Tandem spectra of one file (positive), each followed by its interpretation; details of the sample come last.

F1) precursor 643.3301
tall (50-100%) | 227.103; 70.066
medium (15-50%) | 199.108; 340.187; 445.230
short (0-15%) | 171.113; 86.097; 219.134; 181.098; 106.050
Fragments: 340.187 C16H26N3O5+, 227.103 C10H15N2O4+, 199.108 C9H15N2O3+, 70.066 C4H8N+. Ion C28H47N6O11+, likely [M+H]+ of C28H46N6O11; structure open. Class: Polypeptides. (p = 0.99). Observed at 8.5 min.

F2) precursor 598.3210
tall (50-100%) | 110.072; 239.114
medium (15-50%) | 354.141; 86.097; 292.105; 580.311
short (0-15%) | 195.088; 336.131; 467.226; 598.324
Ion C26H44N7O9+, likely [M+H]+ of C26H43N7O9; structure open. (p = 1.00). Observed at 8.4 min.

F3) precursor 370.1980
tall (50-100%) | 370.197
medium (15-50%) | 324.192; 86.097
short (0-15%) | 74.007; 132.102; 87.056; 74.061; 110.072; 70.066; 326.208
C17H28N3O6+ fits the precursor and fragments; [M+H]+ of C17H27N3O6. Structure not assigned. Observed at 8.5 min.

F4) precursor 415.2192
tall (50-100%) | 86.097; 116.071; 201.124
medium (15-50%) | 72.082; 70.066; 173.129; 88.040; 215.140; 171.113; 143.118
Ion C18H31N4O7+, likely [M+H]+ of C18H30N4O7; structure open. (p = 0.94). Observed at 8.4 min.

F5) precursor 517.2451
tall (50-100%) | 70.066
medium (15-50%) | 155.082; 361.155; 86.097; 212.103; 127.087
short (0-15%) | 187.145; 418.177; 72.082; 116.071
Assigned ions: 361.155 C14H25N4O5S+, 212.103 C9H14N3O3+, 155.082 C7H11N2O2+, 127.087 C6H11N2O+, 86.097 C5H12N+, 70.066 C4H8N+. Ion C21H37N6O7S+, likely [M+H]+ of C21H36N6O7S; structure open. Class: Polypeptides. (p = 0.99). Observed at 8.4 min.
Chance of each structure for C21H36N6O7S [M+H]+: CSCCC(NC(=O)CNC(=O)CNC(=O)C1CCCN1C(=O)CNC(=O)C(N)C(C)C)C(=O)O (in silico) (0.11); something else (0.89)

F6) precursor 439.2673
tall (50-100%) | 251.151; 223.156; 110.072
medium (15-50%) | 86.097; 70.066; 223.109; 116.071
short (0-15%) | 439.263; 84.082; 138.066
Ion C20H35N6O5+, likely [M+H]+ of C20H34N6O5; structure open. Class: Polypeptides. (p = 0.96). Observed at 8.4 min.

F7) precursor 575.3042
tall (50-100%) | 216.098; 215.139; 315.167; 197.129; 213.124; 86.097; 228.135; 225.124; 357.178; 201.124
Ion C24H43N6O10+, likely [M+H]+ of C24H42N6O10; structure open. (p = 0.99). Observed at 8.4 min.

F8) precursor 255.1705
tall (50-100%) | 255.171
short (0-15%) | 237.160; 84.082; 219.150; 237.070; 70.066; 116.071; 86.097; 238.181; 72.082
Peaks explained: 237.160 C13H21N2O2+, 219.150 C13H19N2O+, 84.082 C5H10N+. The ion is C13H23N2O3+. (p = 0.93). Observed at 8.4 min.
Chance of each structure for C13H22N2O3 [M+H]+: 2-amino-6-(3-cyclobut-2-en-1-ylpropanoylamino)hexanoic acid, NC(CCCCNC(=O)CCC1C=CC1)C(=O)O (0.08); C#CCCCCC(=O)NC(CCCCN)C(=O)O (in silico) (0.08); something else (0.84)

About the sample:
Sample origin: Mus musculus
Instrument: Q-Exactive
Preparation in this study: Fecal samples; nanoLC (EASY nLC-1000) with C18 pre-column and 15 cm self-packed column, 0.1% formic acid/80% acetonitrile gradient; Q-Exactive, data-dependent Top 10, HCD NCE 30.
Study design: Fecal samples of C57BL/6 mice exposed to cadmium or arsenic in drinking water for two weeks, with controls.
Method: nanoLC Q-Exactive positive DDA
Strain: C57BL/6
Medium: drinking water
Time: 2 weeks exposure
Material: feces
Data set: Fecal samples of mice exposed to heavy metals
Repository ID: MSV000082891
